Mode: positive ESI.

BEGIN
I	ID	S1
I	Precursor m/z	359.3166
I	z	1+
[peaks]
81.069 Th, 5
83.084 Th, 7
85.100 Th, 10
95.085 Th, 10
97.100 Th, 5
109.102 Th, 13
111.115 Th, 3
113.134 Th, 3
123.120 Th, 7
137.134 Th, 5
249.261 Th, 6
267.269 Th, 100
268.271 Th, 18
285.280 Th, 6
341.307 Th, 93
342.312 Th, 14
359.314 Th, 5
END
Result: Ion formula C21H43O4+; adduct and structure open. tR 10.4 min.
Annotated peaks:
359.314 = C21H43O4+ (precursor)
341.307 = C21H41O3+
285.280 = C18H37O2+
267.269 = C18H35O+
137.134 = C10H17+
109.102 = C8H13+
97.100 = C7H13+
95.085 = C7H11+
85.100 = C6H13+
83.084 = C6H11+
81.069 = C6H9+

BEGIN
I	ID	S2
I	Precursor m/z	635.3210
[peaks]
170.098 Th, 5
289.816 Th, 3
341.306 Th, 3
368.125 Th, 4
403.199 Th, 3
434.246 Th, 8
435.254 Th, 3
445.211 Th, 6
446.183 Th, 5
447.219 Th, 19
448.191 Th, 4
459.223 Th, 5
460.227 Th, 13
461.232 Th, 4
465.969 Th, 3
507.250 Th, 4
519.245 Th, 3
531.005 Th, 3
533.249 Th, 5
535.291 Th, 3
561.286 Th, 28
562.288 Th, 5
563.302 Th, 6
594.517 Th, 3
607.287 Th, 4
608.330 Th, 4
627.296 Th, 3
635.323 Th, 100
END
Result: No confident match or formula. tR 11.6 min.

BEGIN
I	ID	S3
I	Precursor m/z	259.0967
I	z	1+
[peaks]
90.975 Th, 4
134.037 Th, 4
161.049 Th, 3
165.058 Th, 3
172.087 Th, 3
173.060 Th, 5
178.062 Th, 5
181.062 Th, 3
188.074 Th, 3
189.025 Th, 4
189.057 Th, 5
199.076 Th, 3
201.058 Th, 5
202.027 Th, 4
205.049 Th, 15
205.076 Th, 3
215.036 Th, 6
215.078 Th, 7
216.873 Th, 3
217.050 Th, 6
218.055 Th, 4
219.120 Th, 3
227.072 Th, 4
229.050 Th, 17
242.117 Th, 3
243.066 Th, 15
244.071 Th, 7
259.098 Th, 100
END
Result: Ion formula C15H15O4+; adduct and structure open. tR 13.1 min.
Annotated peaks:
259.098 = C15H15O4+ (precursor)
243.066 = C14H11O4+
229.050 = C13H9O4+
227.072 = C14H11O3+
217.050 = C12H9O4+
215.036 = C12H7O4+
205.049 = C11H9O4+
199.076 = C13H11O2+
173.060 = C11H9O2+

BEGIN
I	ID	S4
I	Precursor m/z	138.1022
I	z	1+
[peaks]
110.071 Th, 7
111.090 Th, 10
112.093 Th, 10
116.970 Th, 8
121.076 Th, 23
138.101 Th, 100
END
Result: Likely formula C7H11N3 ([M+H]+, ion C7H12N3+). tR 13.3 min.
Chance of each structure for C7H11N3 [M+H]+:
N=CC1=NCCCC1=CN (0.15)
3,4-diimino-2,5-dimethylcyclopenten-1-amine, CC1=C(N)C(C)C(=N)C1=N (0.05)
4,5,6,7-tetrahydro-1H-indazol-5-amine, NC1CCc2[nH]ncc2C1 (0.03)
none of these (0.77)
Annotated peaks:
138.101 = C7H12N3+ (precursor)
121.076 = C7H9N2+
111.090 = C6H11N2+
110.071 = C5H8N3+

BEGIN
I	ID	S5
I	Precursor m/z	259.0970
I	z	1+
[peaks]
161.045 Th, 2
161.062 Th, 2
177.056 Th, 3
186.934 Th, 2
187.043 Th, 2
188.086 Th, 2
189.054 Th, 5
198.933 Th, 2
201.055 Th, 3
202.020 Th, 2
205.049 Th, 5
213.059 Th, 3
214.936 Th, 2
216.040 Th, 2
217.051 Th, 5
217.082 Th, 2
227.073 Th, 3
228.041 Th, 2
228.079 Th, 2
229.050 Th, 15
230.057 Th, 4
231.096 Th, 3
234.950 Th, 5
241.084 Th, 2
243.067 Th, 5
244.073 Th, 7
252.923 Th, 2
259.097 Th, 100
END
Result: Ion formula C15H15O4+; adduct and structure open. tR 14.9 min.
Chance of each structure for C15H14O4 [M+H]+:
Ptaeroxylin, CC1=CCc2c(cc3oc(C)cc(=O)c3c2O)OC1 (0.21)
none of these (0.79)
Annotated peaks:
259.097 = C15H15O4+ (precursor)
243.067 = C14H11O4+
241.084 = C15H13O3+
229.050 = C13H9O4+
205.049 = C11H9O4+
201.055 = C12H9O3+
189.054 = C11H9O3+

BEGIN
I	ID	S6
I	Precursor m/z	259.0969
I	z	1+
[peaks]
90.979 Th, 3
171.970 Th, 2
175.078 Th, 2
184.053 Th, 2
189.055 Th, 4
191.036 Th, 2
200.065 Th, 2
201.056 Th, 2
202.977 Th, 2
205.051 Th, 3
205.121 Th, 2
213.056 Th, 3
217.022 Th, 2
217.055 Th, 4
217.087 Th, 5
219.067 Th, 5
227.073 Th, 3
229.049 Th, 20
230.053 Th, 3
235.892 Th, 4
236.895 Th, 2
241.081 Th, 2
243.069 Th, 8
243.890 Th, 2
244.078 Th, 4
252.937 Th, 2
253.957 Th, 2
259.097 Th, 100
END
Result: Ion formula C15H15O4+; adduct and structure open. tR 12.0 min.
Chance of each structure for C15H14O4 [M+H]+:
5-Methoxyseselin, COc1cc2c(c3oc(=O)ccc13)C=CC(C)(C)O2 (0.10)
4-methoxy-8,8-dimethylpyrano[2,3-f]chromen-2-one, COc1cc(=O)oc2c3c(ccc12)OC(C)(C)C=C3 (0.07)
Alloxanthoxyletin, COc1cc2oc(=O)ccc2c2c1C=CC(C)(C)O2 (0.07)
Xanthoxyletin, COc1c2c(cc3oc(=O)ccc13)OC(C)(C)C=C2 (0.05)
none of these (0.71)
Annotated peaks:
259.097 = C15H15O4+ (precursor)
229.049 = C13H9O4+
219.067 = C12H11O4+
217.087 = C13H13O3+
213.056 = C13H9O3+
205.051 = C11H9O4+
201.056 = C12H9O3+
189.055 = C11H9O3+

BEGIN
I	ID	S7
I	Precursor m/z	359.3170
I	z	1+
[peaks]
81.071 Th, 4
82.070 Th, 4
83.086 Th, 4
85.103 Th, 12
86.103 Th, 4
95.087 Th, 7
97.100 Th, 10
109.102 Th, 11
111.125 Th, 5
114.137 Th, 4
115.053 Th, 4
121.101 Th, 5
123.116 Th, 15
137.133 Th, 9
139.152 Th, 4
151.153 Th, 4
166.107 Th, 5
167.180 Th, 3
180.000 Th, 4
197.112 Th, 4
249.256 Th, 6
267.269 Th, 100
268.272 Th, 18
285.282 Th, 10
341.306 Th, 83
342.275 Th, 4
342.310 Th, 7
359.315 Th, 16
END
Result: Ion formula C21H43O4+; adduct and structure open. tR 10.4 min.
Annotated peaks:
359.315 = C21H43O4+ (precursor)
341.306 = C21H41O3+
267.269 = C18H35O+
249.256 = C18H33+
137.133 = C10H17+
123.116 = C9H15+
121.101 = C9H13+
109.102 = C8H13+
97.100 = C7H13+
85.103 = C6H13+

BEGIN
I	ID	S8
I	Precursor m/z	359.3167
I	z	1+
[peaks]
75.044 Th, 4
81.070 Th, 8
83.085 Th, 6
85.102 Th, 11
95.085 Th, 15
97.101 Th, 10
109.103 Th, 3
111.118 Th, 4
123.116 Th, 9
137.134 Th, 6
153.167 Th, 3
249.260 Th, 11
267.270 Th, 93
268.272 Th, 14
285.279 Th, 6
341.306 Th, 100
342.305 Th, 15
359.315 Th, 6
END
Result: Ion formula C21H43O4+; adduct and structure open. tR 10.4 min.
Annotated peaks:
359.315 = C21H43O4+ (precursor)
341.306 = C21H41O3+
285.279 = C18H37O2+
267.270 = C18H35O+
123.116 = C9H15+
97.101 = C7H13+
95.085 = C7H11+
85.102 = C6H13+
83.085 = C6H11+
81.070 = C6H9+
75.044 = C3H7O2+

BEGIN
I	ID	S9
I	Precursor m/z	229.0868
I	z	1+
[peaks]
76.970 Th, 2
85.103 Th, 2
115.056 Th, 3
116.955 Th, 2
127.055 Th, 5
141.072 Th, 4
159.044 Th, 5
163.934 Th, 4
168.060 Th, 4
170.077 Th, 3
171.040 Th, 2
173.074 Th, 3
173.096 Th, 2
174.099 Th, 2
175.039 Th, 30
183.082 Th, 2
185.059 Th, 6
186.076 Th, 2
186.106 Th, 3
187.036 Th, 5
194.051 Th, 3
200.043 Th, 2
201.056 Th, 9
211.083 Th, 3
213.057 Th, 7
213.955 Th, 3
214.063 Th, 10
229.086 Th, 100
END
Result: Ion formula C14H13O3+; adduct and structure open. Likely class: Coumarins and derivatives. tR 10.0 min.
Chance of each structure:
Marmesin, CC(C)(O)C1Cc2cc3ccc(=O)oc3cc2O1 as [M+H-H2O]+ (0.07)
angenomalin, C=C(C)C1Cc2c(ccc3ccc(=O)oc23)O1 as [M+H]+ (0.03)
none of these (0.90)
Annotated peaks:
229.086 = C14H13O3+ (precursor)
201.056 = C12H9O3+
185.059 = C12H9O2+
175.039 = C10H7O3+
173.096 = C12H13O+
159.044 = C10H7O2+
127.055 = C10H7+

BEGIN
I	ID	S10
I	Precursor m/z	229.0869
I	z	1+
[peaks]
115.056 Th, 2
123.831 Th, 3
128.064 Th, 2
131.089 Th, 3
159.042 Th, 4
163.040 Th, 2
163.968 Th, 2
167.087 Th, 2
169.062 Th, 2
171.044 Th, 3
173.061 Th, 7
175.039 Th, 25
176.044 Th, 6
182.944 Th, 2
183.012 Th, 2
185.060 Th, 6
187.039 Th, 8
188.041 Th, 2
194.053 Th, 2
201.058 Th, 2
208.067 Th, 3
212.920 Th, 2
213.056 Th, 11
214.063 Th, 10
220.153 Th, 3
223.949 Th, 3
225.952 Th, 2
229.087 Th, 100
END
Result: Ion formula C14H13O3+; adduct and structure open. tR 10.0 min.
Chance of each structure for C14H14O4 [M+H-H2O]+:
Marmesin, CC(C)(O)C1Cc2cc3ccc(=O)oc3cc2O1 (0.10)
Aegelinol, CC1(C)Oc2cc3oc(=O)ccc3cc2CC1O (0.03)
none of these (0.87)
Annotated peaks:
229.087 = C14H13O3+ (precursor)
213.056 = C13H9O3+
187.039 = C11H7O3+
185.060 = C12H9O2+
175.039 = C10H7O3+
173.061 = C11H9O2+
171.044 = C11H7O2+
167.087 = C13H11+
163.040 = C9H7O3+
115.056 = C9H7+

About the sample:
Source: Citrus sinensis
Acquired on: maXis 4G
Study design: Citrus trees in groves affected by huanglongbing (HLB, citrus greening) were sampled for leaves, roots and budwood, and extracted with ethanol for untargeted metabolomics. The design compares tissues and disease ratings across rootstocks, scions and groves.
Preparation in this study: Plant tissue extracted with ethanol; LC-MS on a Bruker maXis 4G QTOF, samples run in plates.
Sample metadata: health: Sick; strain: Parson Brown; material: Budwood; hlb disease rating: 4.5; genotype: rootstock: Sour Orange
Data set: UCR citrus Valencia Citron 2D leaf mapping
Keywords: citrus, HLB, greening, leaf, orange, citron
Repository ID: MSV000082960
